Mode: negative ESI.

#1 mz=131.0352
85.0296; 0.053 [C4H5O2- (loss of CH2O2)] | 87.0452; 1.000 [C4H7O2- (loss of CO2)] | 88.0486; 0.050 | 113.0248; 0.059 [C5H5O3- (loss of H2O)] | 131.0351; 0.116 [C5H7O4- precursor]
Call: Ion formula C5H7O4-; adduct and structure open. (p = 1.00). Energy setting: 27.5.

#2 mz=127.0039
55.0188; 0.385 [C3H3O- (loss of C2O3)] | 71.0138; 0.092 [C3H3O2- (loss of C2O2)] | 76.0001; 0.040 | 83.0140; 0.390 [C4H3O2- (loss of CO2)] | 84.0172; 0.046 | 99.0089; 1.000 [C4H3O3- (loss of CO)] | 127.0039; 0.426 [C5H3O4- precursor]
Call: Ion C5H3O4-, likely [M-H]- of C5H4O4; structure open. (p = 0.98). Energy setting: 27.5.
Ranked candidates for C5H4O4 [M-H]-: 2,5-dioxopent-3-enoic acid, O=CC=CC(=O)C(=O)O 0.13 | 3-hydroxy-4-methylfuran-2,5-dione, CC1=C(O)C(=O)OC1=O 0.09 | other 0.78

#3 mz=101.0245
55.0187; 0.069 [C3H3O- (loss of CH2O2)] | 57.0345; 1.000 [C3H5O- (loss of CO2)] | 59.0138; 0.104 [C2H3O2- (loss of C2H2O)] | 71.0138; 0.080 [C3H3O2- (loss of CH2O)] | 73.0295; 0.234 [C3H5O2- (loss of CO)] | 101.0245; 0.615 [C4H5O3- precursor]
Call: Ion formula C4H5O3-; adduct and structure open. (p = 1.00). Energy setting: 27.5.

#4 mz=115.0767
71.0138; 0.281 [C3H3O2- (loss of C3H8)] | 73.0296; 1.000 [C3H5O2- (loss of C3H6)] | 85.0660; 0.543 [C5H9O- (loss of CH2O)] | 97.0660; 0.134 [C6H9O- (loss of H2O)] | 97.9315; 0.103 | 113.0607; 0.225 | 115.0767; 0.842 [C6H11O2- precursor]
Call: Ion formula C6H11O2-; adduct and structure open. (p = 1.00). Energy setting: 27.5.

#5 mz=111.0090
67.0190; 0.746 [C4H3O- (loss of CO2)] | 68.0221; 0.031 | 83.0139; 0.046 [C4H3O2- (loss of CO)] | 111.0089; 1.000 [C5H3O3- precursor]
Call: Ion C5H3O3-, likely [M-H]- of C5H4O3; structure open. (p = 0.94). Energy setting: 27.5.
Ranked candidates for C5H4O3 [M-H]-: O=C1C=CC(=CO)O1 (in silico) 0.14 | 3-hydroxy-2H-pyran-2-one, O=c1occcc1O 0.08 | Citraconic anhydride, CC1=CC(=O)OC1=O 0.05 | other 0.73

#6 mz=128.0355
57.0345; 0.082 [C3H5O- (loss of C2HNO2)] | 58.8893; 0.029 | 67.0186; 0.060 [C4H3O- (loss of CH3NO2)] | 67.0679; 0.021 | 71.0138; 0.040 [C3H3O2- (loss of C2H3NO)] | 82.0297; 0.060 [C4H4NO- (loss of CH2O2)] | 84.0457; 0.129 [C4H6NO- (loss of CO2)] | 85.0296; 0.176 [C4H5O2- (loss of HNCO)] | 128.0356; 1.000 [C5H6NO3- precursor]
Call: Ion formula C5H6NO3-; adduct and structure open. (p = 1.00). Energy setting: 27.5.

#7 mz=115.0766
58.0061; 0.136 | 65.9269; 0.106 | 71.0138; 0.273 [C3H3O2- (loss of C3H8)] | 71.0504; 0.174 [C4H7O- (loss of C2H4O)] | 73.0295; 1.000 [C3H5O2- (loss of C3H6)] | 85.0660; 0.432 [C5H9O- (loss of CH2O)] | 97.9313; 0.121 | 113.0615; 0.106 | 115.0764; 0.947 [C6H11O2- precursor]
Call: Ion formula C6H11O2-; adduct and structure open. (p = 1.00). Energy setting: 27.5.

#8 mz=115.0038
71.0139; 1.000 [C3H3O2- (loss of CO2)] | 115.0039; 0.077 [C4H3O4- precursor]
Call: Ion C4H3O4-, likely [M-H]- of C4H4O4; structure open. (p = 0.99). Energy setting: 27.5.
Ranked candidates for C4H4O4 [M-H]-: Fumaric acid, O=C(O)C=CC(=O)O 0.48 | 2-oxooxetane-3-carboxylic acid, O=C(O)C1COC1=O 0.09 | 2-methyl-3-oxooxirane-2-carboxylic acid, CC1(C(=O)O)OC1=O 0.05 | other 0.38

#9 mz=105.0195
59.0138; 0.281 [C2H3O2- (loss of CH2O2)] | 72.9931; 0.917 [C2HO3- (loss of CH4O)] | 75.0088; 0.286 [C2H3O3- (loss of CH2O)] | 87.9254; 0.064 | 105.0194; 1.000 [C3H5O4- precursor]
Call: Ion formula C3H5O4-; adduct and structure open. (p = 1.00). Energy setting: 27.5.

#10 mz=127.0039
55.0188; 0.385 [C3H3O- (loss of C2O3)] | 71.0138; 0.092 [C3H3O2- (loss of C2O2)] | 76.0001; 0.040 | 83.0140; 0.390 [C4H3O2- (loss of CO2)] | 84.0172; 0.046 | 99.0089; 1.000 [C4H3O3- (loss of CO)] | 127.0039; 0.426 [C5H3O4- precursor]
Call: Ion C5H3O4-, likely [M-H]- of C5H4O4; structure open. (p = 0.98). Energy setting: 27.5.
Ranked candidates for C5H4O4 [M-H]-: 2,5-dioxopent-3-enoic acid, O=CC=CC(=O)C(=O)O 0.13 | 3-hydroxy-4-methylfuran-2,5-dione, CC1=C(O)C(=O)OC1=O 0.09 | other 0.78

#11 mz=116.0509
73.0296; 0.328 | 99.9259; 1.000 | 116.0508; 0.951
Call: Not annotated. Energy setting: 27.5.

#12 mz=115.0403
68.9955; 0.109 | 69.0347; 0.143 [C4H5O- (loss of CH2O2)] | 71.0139; 1.000 [C3H3O2- (loss of C2H4O)] | 71.0502; 0.614 [C4H7O- (loss of CO2)] | 87.0452; 0.142 [C4H7O2- (loss of CO)] | 89.0147; 0.153 | 89.9297; 0.067 | 97.9314; 0.130 | 99.9256; 0.109 | 112.9544; 0.085 | 115.0403; 0.875 [C5H7O3- precursor]
Call: Ion formula C5H7O3-; adduct and structure open. (p = 1.00). Energy setting: 27.5.

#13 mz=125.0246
52.8999; 0.011 | 67.0187; 0.017 [C4H3O- (loss of C2H2O2)] | 68.9528; 0.138 | 69.0346; 0.161 [C4H5O- (loss of C2O2)] | 78.9592; 0.016 | 79.0189; 0.043 [C5H3O- (loss of CH2O2)] | 81.0346; 0.037 [C5H5O- (loss of CO2)] | 83.0139; 0.033 [C4H3O2- (loss of C2H2O)] | 95.0141; 0.022 [C5H3O2- (loss of CH2O)] | 97.0298; 0.106 [C5H5O2- (loss of CO)] | 105.9911; 0.011 | 125.0246; 1.000 [C6H5O3- precursor]
Call: Ion formula C6H5O3-; adduct and structure open. Class: Phenols. (p = 1.00). Energy setting: 27.5.

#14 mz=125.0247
67.0188; 0.015 | 69.0347; 0.124 [C4H5O- (loss of C2O2)] | 71.0177; 0.013 | 78.0062; 0.011 | 79.0191; 0.034 [C5H3O- (loss of CH2O2)] | 81.0346; 0.033 [C5H5O- (loss of CO2)] | 90.0110; 0.013 | 95.0141; 0.031 [C5H3O2- (loss of CH2O)] | 97.0296; 0.099 [C5H5O2- (loss of CO)] | 107.0138; 0.029 | 125.0247; 1.000 [C6H5O3- precursor]
Call: Neutral formula C6H6O3 ([M-H]-); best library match Pyrogallol, SMILES Oc1cccc(O)c1O. Energy setting: 27.5.

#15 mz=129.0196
74.9940; 0.042 | 85.0296; 1.000 [C4H5O2- (loss of CO2)] | 86.0331; 0.046 | 88.0405; 0.534
Call: Ion C5H5O4-, likely [M-H]- of C5H6O4; structure open. (p = 0.96). Energy setting: 27.5.
Ranked candidates for C5H6O4 [M-H]-: Itaconic acid, C=C(CC(=O)O)C(=O)O 0.38 | O=C1CCC(C(=O)O)O1 0.07 | 3-hydroxy-4-oxopent-2-enoic acid, CC(=O)C(O)=CC(=O)O 0.07 | other 0.48

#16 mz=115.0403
68.9955; 0.109 | 69.0347; 0.143 [C4H5O- (loss of CH2O2)] | 71.0139; 1.000 [C3H3O2- (loss of C2H4O)] | 71.0502; 0.614 [C4H7O- (loss of CO2)] | 87.0452; 0.142 [C4H7O2- (loss of CO)] | 89.0147; 0.153 | 89.9297; 0.067 | 97.9314; 0.130 | 99.9256; 0.109 | 112.9544; 0.085 | 115.0403; 0.875 [C5H7O3- precursor]
Call: Ion formula C5H7O3-; adduct and structure open. (p = 1.00). Energy setting: 27.5.

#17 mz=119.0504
91.0556; 0.009 [C7H7- (loss of CO)] | 92.0862; 0.008 | 93.0347; 0.055 [C6H5O- (loss of C2H2)] | 93.0396; 0.009 | 95.8889; 0.008 | 97.0915; 0.009 | 119.0504; 1.000 [C8H7O- precursor]
Call: Ion C8H7O-, likely [M-H]- of C8H8O; structure open. (p = 0.96). Energy setting: 27.5.
Ranked candidates for C8H8O [M-H]-: 2-Ethenylphenol, C=Cc1ccccc1O 0.20 | 4-Vinylphenol, [H]C=Cc1ccc(O)cc1 0.05 | other 0.75

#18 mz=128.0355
70.8812; 0.029 | 70.8846; 0.033 | 82.0298; 0.055 [C4H4NO- (loss of CH2O2)] | 85.0296; 0.431 [C4H5O2- (loss of HNCO)] | 122.1531; 0.018 | 128.0356; 1.000 [C5H6NO3- precursor]
Call: Ion formula C5H6NO3-; adduct and structure open. (p = 1.00). Energy setting: 27.5.

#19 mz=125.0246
67.0190; 0.037 [C4H3O- (loss of C2H2O2)] | 68.9982; 0.014 [C3HO2- (loss of C3H4O)] | 69.0346; 0.175 [C4H5O- (loss of C2O2)] | 79.0190; 0.034 [C5H3O- (loss of CH2O2)] | 80.9979; 0.016 [C4HO2- (loss of C2H4O)] | 81.0347; 0.054 [C5H5O- (loss of CO2)] | 82.0301; 0.027 | 83.0141; 0.029 [C4H3O2- (loss of C2H2O)] | 95.0139; 0.026 [C5H3O2- (loss of CH2O)] | 96.9931; 0.192 [C4HO3- (loss of C2H4)] | 97.0296; 0.125 [C5H5O2- (loss of CO)] | 98.0322; 0.015 | 123.1435; 0.014 | 125.0247; 1.000 [C6H5O3- precursor]
Call: Ion formula C6H5O3-; adduct and structure open. (p = 1.00). Energy setting: 27.5.

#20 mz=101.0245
55.0187; 0.069 [C3H3O- (loss of CH2O2)] | 57.0345; 1.000 [C3H5O- (loss of CO2)] | 59.0138; 0.104 [C2H3O2- (loss of C2H2O)] | 71.0138; 0.080 [C3H3O2- (loss of CH2O)] | 73.0295; 0.234 [C3H5O2- (loss of CO)] | 101.0245; 0.615 [C4H5O3- precursor]
Call: Ion formula C4H5O3-; adduct and structure open. (p = 1.00). Energy setting: 27.5.

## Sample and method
Organism listed for the study: Persicaria chinensis
Instrument: Q Exactive
Data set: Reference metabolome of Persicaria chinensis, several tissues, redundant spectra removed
